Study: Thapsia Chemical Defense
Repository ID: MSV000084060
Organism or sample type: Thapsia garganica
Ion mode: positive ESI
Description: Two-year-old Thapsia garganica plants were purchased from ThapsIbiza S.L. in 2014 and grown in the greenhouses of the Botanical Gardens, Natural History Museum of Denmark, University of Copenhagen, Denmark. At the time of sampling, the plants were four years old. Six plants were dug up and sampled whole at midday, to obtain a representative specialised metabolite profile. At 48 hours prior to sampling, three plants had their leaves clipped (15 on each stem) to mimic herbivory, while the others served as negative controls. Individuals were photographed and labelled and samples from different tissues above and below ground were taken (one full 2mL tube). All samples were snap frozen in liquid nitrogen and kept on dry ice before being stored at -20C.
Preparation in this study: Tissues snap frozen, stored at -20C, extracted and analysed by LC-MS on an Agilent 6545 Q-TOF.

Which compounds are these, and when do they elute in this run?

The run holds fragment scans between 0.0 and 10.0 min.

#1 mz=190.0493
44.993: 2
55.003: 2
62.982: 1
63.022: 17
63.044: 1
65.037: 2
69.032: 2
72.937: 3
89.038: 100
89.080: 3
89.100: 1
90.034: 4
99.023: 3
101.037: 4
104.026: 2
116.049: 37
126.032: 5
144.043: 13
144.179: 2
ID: Level 2: Kynurenic acid | C10H7NO3 | [M+H]+ | O=C(O)c1cc(=O)c2ccccc2[nH]1. Class: Organoheterocyclic compounds / Quinolines and derivatives. Observed at 1.3 min.
Assigned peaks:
  63.022 C5H3+
  89.038 C7H5+
  90.034 C6H4N+
  116.049 C8H6N+ (C2H2O3 lost)
  144.043 C9H6NO+ (CH2O2 lost)

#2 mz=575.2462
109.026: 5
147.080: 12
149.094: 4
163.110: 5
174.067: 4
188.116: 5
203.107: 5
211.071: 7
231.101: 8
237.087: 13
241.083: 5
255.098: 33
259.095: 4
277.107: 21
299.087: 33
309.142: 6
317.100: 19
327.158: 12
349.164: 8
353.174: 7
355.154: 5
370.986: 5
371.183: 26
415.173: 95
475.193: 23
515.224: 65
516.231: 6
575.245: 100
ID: Ion C28H40NaO11+, likely [M+Na]+ of C28H40O11; structure open. Class: Carboxylic acids and derivatives. Observed at 2.8 min.
Assigned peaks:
  109.026 C4H6NaO2+
  147.080 C10H11O+
  163.110 C11H15O+
  203.107 C13H15O2+
  231.101 C14H15O3+
  237.087 C14H14NaO2+
  241.083 C13H14NaO3+
  255.098 C14H16NaO3+
  259.095 C15H15O4+
  277.107 C15H17O5+
  299.087 C15H16NaO5+
  327.158 C20H23O4+
  349.164 C19H25O6+
  353.174 C22H25O4+
  355.154 C21H23O5+
  515.224 C26H36NaO9+ (C2H4O2 lost)
  575.245 C28H40NaO11+ (precursor)
Candidates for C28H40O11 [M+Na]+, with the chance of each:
  CC=C(C)C(=O)OC1C(C)=C2C(C1OC(=O)CCCCC)C(C)(OC(C)=O)CC(O)C1(O)C2OC(=O)C1(C)O (0.38)
  something else (0.62)

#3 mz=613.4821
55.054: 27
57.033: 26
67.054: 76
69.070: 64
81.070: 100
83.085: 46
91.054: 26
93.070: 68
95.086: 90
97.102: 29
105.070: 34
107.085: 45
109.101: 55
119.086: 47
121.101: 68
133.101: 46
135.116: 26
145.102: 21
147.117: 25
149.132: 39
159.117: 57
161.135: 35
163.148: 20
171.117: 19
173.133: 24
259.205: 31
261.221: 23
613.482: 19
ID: Ion formula C39H65O5+; adduct and structure open. Class: Glycerolipids. Observed at 5.6 min.
Assigned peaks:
  55.054 C4H7+
  57.033 C3H5O+
  67.054 C5H7+
  69.070 C5H9+
  81.070 C6H9+
  83.085 C6H11+
  91.054 C7H7+
  93.070 C7H9+
  95.086 C7H11+
  97.102 C7H13+
  105.070 C8H9+
  107.085 C8H11+
  109.101 C8H13+
  119.086 C9H11+
  121.101 C9H13+
  133.101 C10H13+
  135.116 C10H15+
  149.132 C11H17+
  159.117 C12H15+
  163.148 C12H19+
  171.117 C13H15+
  173.133 C13H17+
  259.205 C18H27O+
  261.221 C18H29O+
  613.482 C39H65O5+ (precursor)

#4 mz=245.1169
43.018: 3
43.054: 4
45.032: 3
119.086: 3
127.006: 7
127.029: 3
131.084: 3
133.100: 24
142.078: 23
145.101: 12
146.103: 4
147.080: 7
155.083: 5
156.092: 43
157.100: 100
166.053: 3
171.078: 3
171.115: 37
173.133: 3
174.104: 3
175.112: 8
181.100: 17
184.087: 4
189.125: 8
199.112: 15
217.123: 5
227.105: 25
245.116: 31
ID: Ion formula C15H17O3+; adduct and structure open. Observed at 1.5 min.
Assigned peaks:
  43.054 C3H7+
  133.100 C10H13+
  142.078 C11H10+•
  145.101 C11H13+
  147.080 C10H11O+ (C5H6O2 lost)
  156.092 C12H12+•
  157.100 C12H13+ (C3H4O3 lost)
  171.115 C13H15+ (C2H2O3 lost)
  175.112 C12H15O+ (C3H2O2 lost)
  181.100 C14H13+ (CH2O2 + H2O lost)
  199.112 C14H15O+ (CH2O2 lost)
  227.105 C15H15O2+ (H2O lost)
  245.116 C15H17O3+ (precursor)

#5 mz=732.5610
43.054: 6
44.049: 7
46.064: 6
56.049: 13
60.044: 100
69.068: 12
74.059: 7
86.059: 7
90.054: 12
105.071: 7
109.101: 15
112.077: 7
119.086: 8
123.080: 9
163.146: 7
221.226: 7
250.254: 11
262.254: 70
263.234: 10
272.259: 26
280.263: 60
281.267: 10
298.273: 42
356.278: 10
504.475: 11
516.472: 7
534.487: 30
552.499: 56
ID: Ion C40H78NO10+, likely [M+H]+ of C40H77NO10; structure open. Class: Sphingolipids. Observed at 5.7 min.
Assigned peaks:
  43.054 C3H7+
  44.049 C2H6N+
  46.064 C2H8N+
  56.049 C3H6N+
  60.044 C2H6NO+
  86.059 C4H8NO+
  90.054 C3H8NO2+
  109.101 C8H13+
  123.080 C8H11O+
  221.226 C16H29+
  263.234 C18H31O+
  280.263 C18H34NO+
  298.273 C18H36NO2+
  356.278 C20H38NO4+
  504.475 C33H62NO2+
  534.487 C34H64NO3+
  552.499 C34H66NO4+

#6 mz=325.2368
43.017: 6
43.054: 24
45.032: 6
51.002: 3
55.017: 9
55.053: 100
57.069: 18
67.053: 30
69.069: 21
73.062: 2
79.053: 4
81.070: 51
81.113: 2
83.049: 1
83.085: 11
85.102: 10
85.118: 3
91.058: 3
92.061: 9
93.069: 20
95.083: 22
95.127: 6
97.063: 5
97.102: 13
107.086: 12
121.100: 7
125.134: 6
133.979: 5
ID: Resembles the [M+H-H2O]+ spectrum of Prostaglandin H1 (CCCCCC(O)C=CC1C2CC(OO2)C1CCCCCCC(=O)O, m/z 337.2373); the precursor differs by -C. (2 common, 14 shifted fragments) That gives C19H33O4+. Treat the relationship as a lead only. Observed at 3.8 min.
Assigned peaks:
  43.054 C3H7+
  55.053 C4H7+
  67.053 C5H7+
  69.069 C5H9+
  79.053 C6H7+
  81.070 C6H9+
  83.085 C6H11+
  93.069 C7H9+
  97.102 C7H13+
  107.086 C8H11+
  121.100 C9H13+

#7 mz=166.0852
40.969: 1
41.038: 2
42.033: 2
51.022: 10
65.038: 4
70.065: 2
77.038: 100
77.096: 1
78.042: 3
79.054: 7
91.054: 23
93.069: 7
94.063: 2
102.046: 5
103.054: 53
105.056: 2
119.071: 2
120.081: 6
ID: Ion formula C9H12NO2+; adduct and structure open. Observed at 0.6 min.
Assigned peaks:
  51.022 C4H3+
  65.038 C5H5+
  77.038 C6H5+ (C3H7NO2 lost)
  79.054 C6H7+ (C3H5NO2 lost)
  91.054 C7H7+ (C2H5NO2 lost)
  93.069 C7H9+ (C2H3NO2 lost)
  103.054 C8H7+ (CH5NO2 lost)
  120.081 C8H10N+ (CH2O2 lost)

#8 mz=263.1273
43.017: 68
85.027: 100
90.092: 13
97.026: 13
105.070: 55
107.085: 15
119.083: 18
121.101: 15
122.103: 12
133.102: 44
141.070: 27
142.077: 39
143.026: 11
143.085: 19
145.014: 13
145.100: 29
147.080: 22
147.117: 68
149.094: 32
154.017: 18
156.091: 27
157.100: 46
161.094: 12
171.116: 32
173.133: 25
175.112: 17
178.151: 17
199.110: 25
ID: Ion C15H19O4+, likely [M+H]+ of C15H18O4; structure open. Observed at 1.4 min.
Assigned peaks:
  43.017 C2H3O+
  85.027 C4H5O2+
  105.070 C8H9+
  107.085 C8H11+
  121.101 C9H13+
  133.102 C10H13+
  141.070 C11H9+
  142.077 C11H10+•
  143.085 C11H11+
  145.100 C11H13+
  147.080 C10H11O+
  147.117 C11H15+
  157.100 C12H13+
  171.116 C13H15+ (C2H4O4 lost)
  173.133 C13H17+ (C2H2O4 lost)
  175.112 C12H15O+ (C3H4O3 lost)

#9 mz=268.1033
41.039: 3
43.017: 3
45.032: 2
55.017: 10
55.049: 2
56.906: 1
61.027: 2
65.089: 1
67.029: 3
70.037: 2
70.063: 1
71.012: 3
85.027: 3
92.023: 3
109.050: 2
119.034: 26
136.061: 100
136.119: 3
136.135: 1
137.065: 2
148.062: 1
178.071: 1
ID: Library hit: Adenosine; C10H13N5O4; [M+H]+; Nc1ncnc2c1ncn2C1OC(CO)C(O)C1O. Belongs to Nucleosides, nucleotides, and analogues / Purine nucleosides. Observed at 0.5 min.
Assigned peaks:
  55.017 C3H3O+
  67.029 C3H3N2+
  92.023 C4H2N3+
  136.061 C5H6N5+ protonated adenine

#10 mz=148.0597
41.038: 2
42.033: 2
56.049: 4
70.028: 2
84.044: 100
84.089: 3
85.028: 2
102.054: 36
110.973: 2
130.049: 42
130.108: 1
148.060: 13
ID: Neutral formula C5H9NO4 ([M+H]+); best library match glutamic acid, SMILES NC(CCC(=O)O)C(=O)O. Compound class: Organic acids and derivatives > Carboxylic acids and derivatives. Observed at 0.5 min.
Assigned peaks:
  56.049 C3H6N+ (C2H4O4 lost)
  84.044 C4H6NO+ (CH2O2 + H2O lost)
  85.028 C4H5O2+ (CH5NO2 lost)
  102.054 C4H8NO2+ (CH2O2 lost)
  130.049 C5H8NO3+ (H2O lost)
  148.060 C5H10NO4+ (precursor)

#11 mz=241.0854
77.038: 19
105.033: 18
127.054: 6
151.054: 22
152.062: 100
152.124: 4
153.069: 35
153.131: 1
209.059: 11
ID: Methyl 2-benzoylbenzoate, C15H12O3, [M+H]+, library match (level 2). SMILES COC(=O)c1ccccc1C(=O)c1ccccc1. Observed at 2.2 min.
Assigned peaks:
  77.038 C6H5+ phenyl
  105.033 C7H5O+ benzoyl
  127.054 C10H7+
  151.054 C12H7+ (C3H6O3 lost)
  152.062 C12H8+•
  153.069 C12H9+ (C3H4O3 lost)
  209.059 C14H9O2+ (CH4O lost)

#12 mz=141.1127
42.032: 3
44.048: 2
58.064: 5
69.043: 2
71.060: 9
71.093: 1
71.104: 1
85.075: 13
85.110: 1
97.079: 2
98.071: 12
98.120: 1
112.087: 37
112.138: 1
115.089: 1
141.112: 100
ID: [M+H]+ of Methenamine (C6H12N4); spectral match. C1N2CN3CN1CN(C2)C3. Belongs to Triazinanes. Observed at 9.8 min.
Assigned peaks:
  71.060 C3H7N2+ (C3H6N2 lost)
  85.075 C4H9N2+ (C2H4N2 lost)
  98.071 C4H8N3+ (C2H5N lost)
  112.087 C5H10N3+ (CH3N lost)
  141.112 C6H13N4+ (precursor)

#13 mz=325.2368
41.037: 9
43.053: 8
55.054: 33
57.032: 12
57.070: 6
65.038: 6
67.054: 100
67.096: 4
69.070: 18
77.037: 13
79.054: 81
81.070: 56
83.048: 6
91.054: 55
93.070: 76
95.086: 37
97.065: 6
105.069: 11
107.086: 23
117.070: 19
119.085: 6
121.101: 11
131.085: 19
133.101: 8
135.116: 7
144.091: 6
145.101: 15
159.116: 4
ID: Ion formula C19H33O4+; adduct and structure open. Observed at 2.0 min.
Assigned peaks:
  43.053 C3H7+
  55.054 C4H7+
  57.032 C3H5O+
  57.070 C4H9+
  65.038 C5H5+
  67.054 C5H7+
  69.070 C5H9+
  77.037 C6H5+
  79.054 C6H7+
  81.070 C6H9+
  83.048 C5H7O+
  91.054 C7H7+
  93.070 C7H9+
  95.086 C7H11+
  97.065 C6H9O+
  105.069 C8H9+
  107.086 C8H11+
  117.070 C9H9+
  119.085 C9H11+
  121.101 C9H13+
  131.085 C10H11+
  133.101 C10H13+
  135.116 C10H15+
  145.101 C11H13+

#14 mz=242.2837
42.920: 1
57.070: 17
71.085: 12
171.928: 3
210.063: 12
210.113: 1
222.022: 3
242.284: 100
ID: Ion formula C16H36N+; adduct and structure open. Class: Organonitrogen compounds. Observed at 2.5 min.
Assigned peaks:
  57.070 C4H9+
  71.085 C5H11+
  242.284 C16H36N+ (precursor)

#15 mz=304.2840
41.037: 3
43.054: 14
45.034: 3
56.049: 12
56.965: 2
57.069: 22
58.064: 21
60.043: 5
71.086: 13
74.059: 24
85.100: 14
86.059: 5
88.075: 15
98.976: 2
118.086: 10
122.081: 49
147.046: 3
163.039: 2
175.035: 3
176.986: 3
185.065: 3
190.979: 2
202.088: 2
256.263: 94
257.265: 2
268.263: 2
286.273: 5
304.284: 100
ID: Ion formula C17H38NO3+; adduct and structure open. Class: Organonitrogen compounds. Observed at 1.6 min.
Assigned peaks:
  43.054 C3H7+
  56.049 C3H6N+
  57.069 C4H9+
  58.064 C3H8N+
  60.043 C2H6NO+
  71.086 C5H11+
  74.059 C3H8NO+
  85.100 C6H13+
  86.059 C4H8NO+
  88.075 C4H10NO+
  118.086 C5H12NO2+
  122.081 C4H12NO3+
  256.263 C16H34NO+ (CH4O2 lost)
  286.273 C17H36NO2+ (H2O lost)
  304.284 C17H38NO3+ (precursor)
